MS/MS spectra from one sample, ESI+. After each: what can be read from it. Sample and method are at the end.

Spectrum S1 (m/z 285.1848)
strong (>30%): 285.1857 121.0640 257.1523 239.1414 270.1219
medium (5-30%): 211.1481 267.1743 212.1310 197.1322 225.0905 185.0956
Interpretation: Ion formula C19H25O2+; adduct and structure open. Class: Steroids and steroid derivatives. Estimated probability 1.00. Eluted at 440 s.
Peak formulas, by exact mass: 121.0640 C8H9O+ | 185.0956 C13H13O+ | 197.1322 C15H17+ (loss of C4H8O2) | 211.1481 C16H19+ (loss of C3H6O2) | 239.1414 C17H19O+ (loss of C2H6O) | 257.1523 C17H21O2+ (loss of C2H4) | 267.1743 C19H23O+ (loss of H2O) | 285.1857 C19H25O2+ precursor
Structure candidates for C19H24O2 [M+H]+, most likely first: Androsta-1,4-Dien-3,17-Dione, CC12C=CC(=O)C=C1CCC1C2CCC2(C)C(=O)CCC12 (14%) | CC12CCC3C(CCC4=CC(=O)C=CC43C)C1CC(=O)C2 (7%) | not listed (79%)

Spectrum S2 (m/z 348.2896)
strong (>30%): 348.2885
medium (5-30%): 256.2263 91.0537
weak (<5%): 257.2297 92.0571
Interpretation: Ion C22H38NO2+, likely [M]+ of C22H38NO2; structure open. Estimated probability 0.97. Eluted at 500 s.
Peak formulas, by exact mass: 91.0537 C7H7+ | 256.2263 C15H30NO2+ (loss of C7H8) | 348.2885 C22H38NO2+ precursor
Structure candidates for C22H38NO2 [M]+, most likely first: C[N+](C)(CCCCCCCCCCCCC(=O)O)Cc1ccccc1 (in silico) (16%) | Benzyl-(1-methoxycarbonyl-undecyl)-dimethyl-ammonium, CCCCCCCCCCC(C(=O)OC)[N+](C)(C)Cc1ccccc1 (7%) | not listed (77%)

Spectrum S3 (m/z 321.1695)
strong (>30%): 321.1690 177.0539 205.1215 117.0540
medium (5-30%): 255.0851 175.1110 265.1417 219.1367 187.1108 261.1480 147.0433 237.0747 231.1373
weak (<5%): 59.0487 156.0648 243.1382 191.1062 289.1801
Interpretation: Ion formula C18H25O5+; adduct and structure open. Estimated probability 0.93. Eluted at 472 s.
Peak formulas, by exact mass: 59.0487 C3H7O+ | 117.0540 C5H9O3+ | 147.0433 C9H7O2+ | 175.1110 C12H15O+ | 177.0539 C10H9O3+ | 187.1108 C13H15O+ | 191.1062 C12H15O2+ | 205.1215 C13H17O2+ | 219.1367 C14H19O2+ | 231.1373 C15H19O2+ (loss of C3H6O3) | 237.0747 C12H13O5+ (loss of C6H12) | 261.1480 C16H21O3+ (loss of C2H4O2) | 265.1417 C15H21O4+ (loss of C3H4O) | 321.1690 C18H25O5+ precursor

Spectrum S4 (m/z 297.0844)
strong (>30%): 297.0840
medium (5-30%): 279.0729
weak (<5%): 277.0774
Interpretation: [M+H]+ of C14H11F3N2O2: Flunixin, Cc1c(Nc2ncccc2C(=O)O)cccc1C(F)(F)F. Estimated probability 0.96. Eluted at 435 s.
Peak formulas, by exact mass: 277.0774 C14H11F2N2O2+ (loss of HF) | 279.0729 C14H10F3N2O+ (loss of H2O) | 297.0840 C14H12F3N2O2+ precursor
Structure candidates for C14H11F3N2O2 [M+H]+, most likely first: Flunixin, Cc1c(Nc2ncccc2C(=O)O)cccc1C(F)(F)F (96%) | not listed (4%)

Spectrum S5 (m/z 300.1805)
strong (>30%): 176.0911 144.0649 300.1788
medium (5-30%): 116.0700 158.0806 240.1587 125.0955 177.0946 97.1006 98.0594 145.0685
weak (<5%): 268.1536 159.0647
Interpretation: Ion formula C15H26NO5+; adduct and structure open. Estimated probability 0.99. Eluted at 438 s.
Peak formulas, by exact mass: 97.1006 C7H13+ | 98.0594 C5H8NO+ | 116.0700 C5H10NO2+ | 125.0955 C8H13O+ | 144.0649 C6H10NO3+ | 158.0806 C7H12NO3+ | 159.0647 C7H11O4+ | 176.0911 C7H14NO4+ | 240.1587 C13H22NO3+ (loss of C2H4O2) | 268.1536 C14H22NO4+ (loss of CH4O) | 300.1788 C15H26NO5+ precursor

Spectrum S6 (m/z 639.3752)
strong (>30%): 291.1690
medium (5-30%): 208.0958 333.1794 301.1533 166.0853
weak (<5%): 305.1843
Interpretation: Unknown. Eluted at 498 s.

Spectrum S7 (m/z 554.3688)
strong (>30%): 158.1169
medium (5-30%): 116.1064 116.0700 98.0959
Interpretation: Ion formula C30H52NO8+; adduct and structure open. Estimated probability 1.00. Eluted at 505 s.
Peak formulas, by exact mass: 98.0959 C6H12N+ | 116.0700 C5H10NO2+ | 116.1064 C6H14NO+ | 158.1169 C8H16NO2+

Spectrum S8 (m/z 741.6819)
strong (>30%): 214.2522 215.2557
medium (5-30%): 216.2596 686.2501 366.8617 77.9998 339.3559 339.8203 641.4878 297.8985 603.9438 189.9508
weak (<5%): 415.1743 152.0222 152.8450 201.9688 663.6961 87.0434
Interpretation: Unassigned. Eluted at 511 s.

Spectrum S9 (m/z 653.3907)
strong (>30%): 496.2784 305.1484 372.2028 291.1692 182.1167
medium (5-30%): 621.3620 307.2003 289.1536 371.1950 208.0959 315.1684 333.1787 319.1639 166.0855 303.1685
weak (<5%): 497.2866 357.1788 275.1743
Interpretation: Unassigned. Eluted at 471 s.

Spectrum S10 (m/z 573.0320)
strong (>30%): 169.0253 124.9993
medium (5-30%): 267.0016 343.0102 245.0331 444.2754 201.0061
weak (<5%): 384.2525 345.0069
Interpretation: Unassigned. Eluted at 511 s.

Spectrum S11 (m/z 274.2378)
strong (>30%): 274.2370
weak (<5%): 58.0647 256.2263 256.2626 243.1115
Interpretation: Ion formula C15H32NO3+; adduct and structure open. Estimated probability 0.97. Eluted at 447 s.
Peak formulas, by exact mass: 58.0647 C3H8N+ | 256.2263 C15H30NO2+ (loss of H2O) | 274.2370 C15H32NO3+ precursor

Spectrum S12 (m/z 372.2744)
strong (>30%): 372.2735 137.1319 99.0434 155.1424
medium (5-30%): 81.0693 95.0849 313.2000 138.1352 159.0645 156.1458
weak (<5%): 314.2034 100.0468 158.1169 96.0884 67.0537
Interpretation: Ion formula C20H38NO5+; adduct and structure open. Estimated probability 0.99. Eluted at 483 s.
Peak formulas, by exact mass: 67.0537 C5H7+ | 81.0693 C6H9+ | 95.0849 C7H11+ | 99.0434 C5H7O2+ | 137.1319 C10H17+ | 155.1424 C10H19O+ | 158.1169 C8H16NO2+ | 159.0645 C7H11O4+ | 313.2000 C17H29O5+ (loss of C3H9N) | 372.2735 C20H38NO5+ precursor

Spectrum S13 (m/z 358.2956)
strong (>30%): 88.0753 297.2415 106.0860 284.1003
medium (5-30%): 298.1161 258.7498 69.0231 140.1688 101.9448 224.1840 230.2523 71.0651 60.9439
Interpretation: Ion formula C20H40NO4+; adduct and structure open. Estimated probability 0.95. Eluted at 520 s.
Peak formulas, by exact mass: 88.0753 C4H10NO+ | 106.0860 C4H12NO2+ | 297.2415 C18H33O3+ (loss of C2H7NO)

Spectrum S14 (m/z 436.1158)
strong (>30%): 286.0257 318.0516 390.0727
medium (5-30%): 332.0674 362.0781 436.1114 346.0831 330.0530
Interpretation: Ion C21H23ClNO7+, likely [M+H]+ of C21H22ClNO7; structure open. Estimated probability 0.98. Eluted at 508 s.
Peak formulas, by exact mass: 286.0257 C15H9ClNO3+ | 318.0516 C16H13ClNO4+ | 330.0530 C17H13ClNO4+ | 332.0674 C17H15ClNO4+ | 346.0831 C18H17ClNO4+ (loss of C3H6O3) | 362.0781 C18H17ClNO5+ (loss of C3H6O2) | 390.0727 C19H17ClNO6+ (loss of C2H6O) | 436.1114 C21H23ClNO7+ precursor
Structure candidates for C21H22ClNO7 [M+H]+, most likely first: CCOC(=O)c1c(COCC(=O)OC)nc(C)c(C(=O)OC)c1-c1ccccc1Cl (in silico) (19%) | CCOC(=O)c1c(C)nc(COCC(=O)O)c(C(=O)OCC)c1-c1ccccc1Cl (in silico) (3%) | not listed (78%)

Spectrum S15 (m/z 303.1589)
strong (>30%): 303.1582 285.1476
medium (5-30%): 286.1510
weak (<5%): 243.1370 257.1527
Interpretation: Ion C18H23O4+, likely [M+H]+ of C18H22O4; structure open. Estimated probability 0.80. Eluted at 461 s.
Peak formulas, by exact mass: 243.1370 C16H19O2+ (loss of C2H4O2) | 257.1527 C17H21O2+ (loss of CH2O2) | 285.1476 C18H21O3+ (loss of H2O) | 303.1582 C18H23O4+ precursor

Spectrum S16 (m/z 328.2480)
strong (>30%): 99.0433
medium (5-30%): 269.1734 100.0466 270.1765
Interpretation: Ion formula C18H34NO4+; adduct and structure open. Estimated probability 1.00. Eluted at 477 s.
Peak formulas, by exact mass: 99.0433 C5H7O2+ | 269.1734 C15H25O4+ (loss of C3H9N)

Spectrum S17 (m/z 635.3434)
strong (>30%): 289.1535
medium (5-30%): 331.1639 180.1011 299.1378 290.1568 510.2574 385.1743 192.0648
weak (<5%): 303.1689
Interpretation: Ion C35H47N4O7+, likely [M+H]+ of C35H46N4O7; structure open. Estimated probability 0.96. Eluted at 486 s.
Peak formulas, by exact mass: 180.1011 C10H14NO2+ | 192.0648 C10H10NO3+ | 289.1535 C16H21N2O3+ | 299.1378 C17H19N2O3+ | 303.1689 C17H23N2O3+ | 331.1639 C18H23N2O4+ | 385.1743 C21H25N2O5+ | 510.2574 C28H36N3O6+

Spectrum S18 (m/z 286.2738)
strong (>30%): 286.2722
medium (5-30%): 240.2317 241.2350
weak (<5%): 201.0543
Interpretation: Ion formula C17H36NO2+; adduct and structure open. Estimated probability 1.00. Eluted at 493 s.
Peak formulas, by exact mass: 240.2317 C15H30NO+ (loss of C2H6O) | 286.2722 C17H36NO2+ precursor
Structure candidates for C17H35NO2 [M+H]+, most likely first: CCCCCCCCCCCNCCCCCC(=O)O (5%) | 4-methyl-2-(undecylamino)pentanoic acid, CCCCCCCCCCCNC(CC(C)C)C(=O)O (4%) | CCCCCCCCCCCCCNCCCC(=O)O (3%) | not listed (88%)

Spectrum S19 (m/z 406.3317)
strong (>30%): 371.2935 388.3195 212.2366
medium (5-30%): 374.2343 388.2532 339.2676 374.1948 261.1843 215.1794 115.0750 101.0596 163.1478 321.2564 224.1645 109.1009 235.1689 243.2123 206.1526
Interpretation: Ion C25H44NO3+, likely [M+H]+ of C25H43NO3; structure open. Estimated probability 0.82. Eluted at 506 s.
Peak formulas, by exact mass: 101.0596 C5H9O2+ | 109.1009 C8H13+ | 115.0750 C6H11O2+ | 163.1478 C12H19+ | 206.1526 C13H20NO+ | 212.2366 C14H30N+ | 215.1794 C16H23+ | 224.1645 C13H22NO2+ | 235.1689 C15H23O2+ | 261.1843 C17H25O2+ | 321.2564 C24H33+ (loss of CH11NO3) | 339.2676 C24H35O+ (loss of CH9NO2) | 371.2935 C25H39O2+ (loss of H2O + NH3) | 388.3195 C25H42NO2+ (loss of H2O)
Structure candidates for C25H43NO3 [M+H]+, most likely first: COC(=O)CCC(C)C1CCC2C3C(O)CC4CC(N)CCC4(C)C3CCC12C (8%) | COC(=O)CCC(C)C1CCC2C3CCC4CC(N)CCC4(C)C3CC(O)C12C (in silico) (8%) | CNC1CCC2(C)C(C1)CC(O)C1C2CCC2(C)C(C(C)CCC(=O)O)CCC12 (3%) | not listed (81%)

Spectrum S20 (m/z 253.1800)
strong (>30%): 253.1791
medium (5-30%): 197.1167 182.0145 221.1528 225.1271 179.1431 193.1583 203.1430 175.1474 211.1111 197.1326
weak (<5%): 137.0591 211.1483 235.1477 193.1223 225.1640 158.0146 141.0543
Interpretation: Ion C15H25O3+, likely [M+H]+ of C15H24O3; structure open. Estimated probability 0.92. Eluted at 532 s.
Peak formulas, by exact mass: 137.0591 C8H9O2+ | 141.0543 C7H9O3+ | 175.1474 C13H19+ (loss of C2H6O3) | 179.1431 C12H19O+ (loss of C3H6O2) | 193.1223 C12H17O2+ (loss of C3H8O) | 193.1583 C13H21O+ (loss of C2H4O2) | 197.1167 C11H17O3+ (loss of C4H8) | 203.1430 C14H19O+ (loss of CH6O2) | 221.1528 C14H21O2+ (loss of CH4O) | 253.1791 C15H25O3+ precursor

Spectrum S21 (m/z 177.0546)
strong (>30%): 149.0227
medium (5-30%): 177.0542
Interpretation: Ion formula C10H9O3+; adduct and structure open. Estimated probability 0.94. Eluted at 465 s.
Peak formulas, by exact mass: 149.0227 C8H5O3+ (loss of C2H4) | 177.0542 C10H9O3+ precursor
Structure candidates, most likely first: Monoethyl phthalate, CCOC(=O)c1ccccc1C(=O)O as [M+H-H2O]+ (30%) | 4-methoxy-3-methylidene-1-benzofuran-2-one, C=C1C(=O)Oc2cccc(OC)c21 as [M+H]+ (6%) | not listed (64%)

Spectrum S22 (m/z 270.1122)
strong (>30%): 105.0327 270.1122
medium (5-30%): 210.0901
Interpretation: Ion formula C16H16NO3+; adduct and structure open. Estimated probability 0.99. Eluted at 485 s.
Peak formulas, by exact mass: 105.0327 C7H5O+ | 210.0901 C14H12NO+ (loss of C2H4O2) | 270.1122 C16H16NO3+ precursor

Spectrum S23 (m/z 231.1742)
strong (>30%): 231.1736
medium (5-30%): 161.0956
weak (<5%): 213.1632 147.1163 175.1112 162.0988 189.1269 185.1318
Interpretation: Ion formula C16H23O+; adduct and structure open. Estimated probability 0.99. Eluted at 477 s.
Peak formulas, by exact mass: 147.1163 C11H15+ (loss of C5H8O) | 161.0956 C11H13O+ (loss of C5H10) | 175.1112 C12H15O+ (loss of C4H8) | 185.1318 C14H17+ (loss of C2H6O) | 189.1269 C13H17O+ (loss of C3H6) | 213.1632 C16H21+ (loss of H2O) | 231.1736 C16H23O+ precursor

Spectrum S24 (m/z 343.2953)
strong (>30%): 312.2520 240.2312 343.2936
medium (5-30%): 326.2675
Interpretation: Ion formula C19H39N2O3+; adduct and structure open. Estimated probability 0.99. Eluted at 468 s.
Peak formulas, by exact mass: 240.2312 C15H30NO+ | 312.2520 C18H34NO3+ (loss of CH5N) | 326.2675 C19H36NO3+ (loss of NH3) | 343.2936 C19H39N2O3+ precursor

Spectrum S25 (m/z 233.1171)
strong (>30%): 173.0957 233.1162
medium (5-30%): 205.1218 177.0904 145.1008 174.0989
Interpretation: Ion formula C14H17O3+; adduct and structure open. Estimated probability 1.00. Eluted at 513 s.
Peak formulas, by exact mass: 145.1008 C11H13+ (loss of C3H4O3) | 173.0957 C12H13O+ (loss of C2H4O2) | 177.0904 C11H13O2+ (loss of C3H4O) | 205.1218 C13H17O2+ (loss of CO) | 233.1162 C14H17O3+ precursor

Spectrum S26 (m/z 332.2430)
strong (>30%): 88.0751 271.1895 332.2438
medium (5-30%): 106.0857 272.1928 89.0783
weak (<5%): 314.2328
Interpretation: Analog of Lauryl diethanolamide (CCCCCCCCCCCC(=O)N(CCO)CCO); mass difference +43.9898, +CO2. Likely C17H33NO5, observed as [M+H]+. Probably a carboxyl group added; the site is not known. The link is tentative. Eluted at 434 s.
Peak formulas, by exact mass: 88.0751 C4H10NO+ | 106.0857 C4H12NO2+ | 271.1895 C15H27O4+ (loss of C2H7NO) | 314.2328 C17H32NO4+ (loss of H2O) | 332.2438 C17H34NO5+ precursor

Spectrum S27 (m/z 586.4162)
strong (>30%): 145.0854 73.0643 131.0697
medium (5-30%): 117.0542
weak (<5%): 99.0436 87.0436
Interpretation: Ion C28H60NO11+, likely [M+NH4]+ of C28H56O11; structure open. Estimated probability 0.97. Eluted at 528 s.
Peak formulas, by exact mass: 73.0643 C4H9O+ | 87.0436 C4H7O2+ | 99.0436 C5H7O2+ | 117.0542 C5H9O3+ | 131.0697 C6H11O3+ | 145.0854 C7H13O3+
Structure candidates for C28H56O11 [M+NH4]+, most likely first: CCCCCCCOCCOCCOCCOCCOCCOCCOCCOCCOCCC(=O)OCC (30%) | not listed (70%)

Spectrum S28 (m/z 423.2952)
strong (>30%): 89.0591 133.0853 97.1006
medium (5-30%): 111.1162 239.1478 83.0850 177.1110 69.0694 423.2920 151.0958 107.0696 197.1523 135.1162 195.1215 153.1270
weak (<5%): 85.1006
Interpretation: Ion C21H43O8+, likely [M+H]+ of C21H42O8; structure open. Estimated probability 0.94. Eluted at 480 s.
Peak formulas, by exact mass: 69.0694 C5H9+ | 83.0850 C6H11+ | 85.1006 C6H13+ | 89.0591 C4H9O2+ | 97.1006 C7H13+ | 107.0696 C4H11O3+ | 111.1162 C8H15+ | 133.0853 C6H13O3+ | 135.1162 C10H15+ | 151.0958 C6H15O4+ | 153.1270 C10H17O+ | 177.1110 C8H17O4+ | 195.1215 C8H19O5+ | 197.1523 C12H21O2+ | 239.1478 C10H23O6+ | 423.2920 C21H43O8+ precursor

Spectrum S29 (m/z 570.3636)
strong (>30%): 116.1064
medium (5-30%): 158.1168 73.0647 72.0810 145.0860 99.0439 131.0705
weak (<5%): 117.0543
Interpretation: Ion formula C30H52NO9+; adduct and structure open. Class: Organooxygen compounds. Estimated probability 0.95. Eluted at 480 s.
Peak formulas, by exact mass: 72.0810 C4H10N+ | 73.0647 C4H9O+ | 99.0439 C5H7O2+ | 116.1064 C6H14NO+ | 117.0543 C5H9O3+ | 131.0705 C6H11O3+ | 145.0860 C7H13O3+ | 158.1168 C8H16NO2+

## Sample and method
Source given for the study: environmental samples
Mass spectrometer: LTQ Orbitrap Elite
This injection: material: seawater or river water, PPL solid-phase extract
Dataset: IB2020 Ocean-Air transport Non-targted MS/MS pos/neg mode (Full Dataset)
